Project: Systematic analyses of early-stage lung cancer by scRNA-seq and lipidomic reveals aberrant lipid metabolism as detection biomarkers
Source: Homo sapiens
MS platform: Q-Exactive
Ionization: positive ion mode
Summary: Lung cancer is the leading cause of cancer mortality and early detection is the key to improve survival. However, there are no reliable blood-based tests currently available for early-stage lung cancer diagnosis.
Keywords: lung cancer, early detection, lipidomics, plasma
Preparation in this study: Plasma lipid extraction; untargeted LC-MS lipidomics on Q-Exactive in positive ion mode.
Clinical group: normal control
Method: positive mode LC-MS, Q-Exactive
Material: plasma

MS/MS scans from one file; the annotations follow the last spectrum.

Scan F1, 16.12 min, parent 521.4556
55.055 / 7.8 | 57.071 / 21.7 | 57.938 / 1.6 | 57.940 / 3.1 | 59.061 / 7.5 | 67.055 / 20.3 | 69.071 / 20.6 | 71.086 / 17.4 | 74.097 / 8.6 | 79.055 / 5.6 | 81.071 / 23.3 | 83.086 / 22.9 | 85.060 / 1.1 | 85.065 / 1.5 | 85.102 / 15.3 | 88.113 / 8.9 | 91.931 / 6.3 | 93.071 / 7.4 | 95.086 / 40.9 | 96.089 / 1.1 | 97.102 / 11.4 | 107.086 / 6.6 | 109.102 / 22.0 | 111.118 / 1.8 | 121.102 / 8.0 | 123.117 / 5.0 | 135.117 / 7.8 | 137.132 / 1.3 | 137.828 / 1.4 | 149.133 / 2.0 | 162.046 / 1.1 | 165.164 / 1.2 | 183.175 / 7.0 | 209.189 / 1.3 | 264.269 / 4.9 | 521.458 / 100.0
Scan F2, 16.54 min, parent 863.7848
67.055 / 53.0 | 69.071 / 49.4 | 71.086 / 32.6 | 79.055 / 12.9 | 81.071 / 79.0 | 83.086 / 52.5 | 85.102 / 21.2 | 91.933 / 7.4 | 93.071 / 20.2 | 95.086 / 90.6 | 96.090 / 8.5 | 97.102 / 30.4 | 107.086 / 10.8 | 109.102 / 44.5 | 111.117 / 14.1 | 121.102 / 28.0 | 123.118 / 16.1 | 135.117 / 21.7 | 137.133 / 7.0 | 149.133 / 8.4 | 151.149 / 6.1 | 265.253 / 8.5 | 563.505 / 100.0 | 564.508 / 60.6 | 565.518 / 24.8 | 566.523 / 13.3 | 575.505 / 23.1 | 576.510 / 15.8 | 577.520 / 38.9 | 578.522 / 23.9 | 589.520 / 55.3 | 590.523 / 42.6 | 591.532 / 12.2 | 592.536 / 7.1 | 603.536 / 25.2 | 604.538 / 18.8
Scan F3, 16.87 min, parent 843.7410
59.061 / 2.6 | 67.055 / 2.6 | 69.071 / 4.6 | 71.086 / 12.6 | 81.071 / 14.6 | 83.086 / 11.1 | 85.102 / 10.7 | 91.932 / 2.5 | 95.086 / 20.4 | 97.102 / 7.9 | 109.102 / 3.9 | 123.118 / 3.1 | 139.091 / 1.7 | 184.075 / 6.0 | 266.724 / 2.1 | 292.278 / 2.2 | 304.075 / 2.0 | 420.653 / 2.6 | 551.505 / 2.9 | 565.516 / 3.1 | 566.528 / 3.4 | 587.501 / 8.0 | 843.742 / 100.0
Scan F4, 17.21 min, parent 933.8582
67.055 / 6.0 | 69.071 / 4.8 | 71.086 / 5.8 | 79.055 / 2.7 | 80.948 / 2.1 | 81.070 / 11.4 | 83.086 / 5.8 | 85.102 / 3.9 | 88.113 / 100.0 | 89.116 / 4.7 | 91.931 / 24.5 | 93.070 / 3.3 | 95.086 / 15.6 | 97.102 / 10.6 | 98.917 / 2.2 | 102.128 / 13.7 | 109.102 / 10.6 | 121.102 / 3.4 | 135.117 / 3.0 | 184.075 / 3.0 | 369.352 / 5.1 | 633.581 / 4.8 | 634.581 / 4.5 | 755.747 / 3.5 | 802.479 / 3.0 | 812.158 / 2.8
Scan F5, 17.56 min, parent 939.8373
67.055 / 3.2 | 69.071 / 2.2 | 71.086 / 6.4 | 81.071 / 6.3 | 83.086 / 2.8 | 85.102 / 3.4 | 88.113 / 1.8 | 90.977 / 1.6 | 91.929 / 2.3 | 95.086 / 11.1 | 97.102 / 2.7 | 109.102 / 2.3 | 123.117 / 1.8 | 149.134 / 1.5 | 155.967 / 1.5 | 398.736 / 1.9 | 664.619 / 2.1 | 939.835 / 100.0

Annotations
F1 (521.4556): Ion formula C33H61O4+; adduct and structure open. Likely class: Glycerolipids.
Annotated peaks: 521.458 precursor; 183.175 C12H23O+; 149.133 C11H17+; 135.117 C10H15+; 123.117 C9H15+; 121.102 C9H13+; 111.118 C8H15+; 109.102 C8H13+; 107.086 C8H11+; 97.102 C7H13+; 95.086 C7H11+; 93.071 C7H9+; 85.102 C6H13+; 83.086 C6H11+; 81.071 C6H9+; 79.055 C6H7+; 71.086 C5H11+; 69.071 C5H9+; 67.055 C5H7+; 57.071 C4H9+; 55.055 C4H7+
F2 (863.7848): Ion formula probably C53H103N2O6+. Another ion of the same compound would help confirm this.
Annotated peaks: 604.538 C38H70NO4+; 592.536 C37H70NO4+; 591.532 C33H71N2O6+; 565.518 C36H69O4+; 265.253 C18H33O+; 151.149 C11H19+; 149.133 C11H17+; 137.133 C10H17+; 135.117 C10H15+; 123.118 C9H15+; 121.102 C9H13+; 111.117 C8H15+; 109.102 C8H13+; 107.086 C8H11+; 97.102 C7H13+; 95.086 C7H11+; 93.071 C7H9+; 85.102 C6H13+; 83.086 C6H11+; 81.071 C6H9+; 79.055 C6H7+; 71.086 C5H11+; 69.071 C5H9+; 67.055 C5H7+
F3 (843.7410): Ion formula probably C52H100NaO6+.
Annotated peaks: 843.742 precursor; 587.501 C36H68NaO4+; 565.516 C34H70NaO4+; 123.118 C9H15+; 109.102 C8H13+; 97.102 C7H13+; 95.086 C7H11+; 85.102 C6H13+; 83.086 C6H11+; 81.071 C6H9+; 71.086 C5H11+; 69.071 C5H9+; 67.055 C5H7+
F4 (933.8582): Ion formula C58H113N2O6+; adduct and structure open. Another ion of the same compound would help confirm this.
Annotated peaks: 634.581 C40H76NO4+; 109.102 C8H13+; 102.128 C6H16N+; 97.102 C7H13+; 95.086 C7H11+; 88.113 C5H14N+; 83.086 C6H11+; 81.070 C6H9+; 71.086 C5H11+; 69.071 C5H9+; 67.055 C5H7+
F5 (939.8373): Ion formula probably C59H112NaO6+.
Annotated peaks: 939.835 precursor; 149.134 C11H17+; 123.117 C9H15+; 109.102 C8H13+; 97.102 C7H13+; 95.086 C7H11+; 85.102 C6H13+; 83.086 C6H11+; 81.071 C6H9+; 71.086 C5H11+; 69.071 C5H9+; 67.055 C5H7+
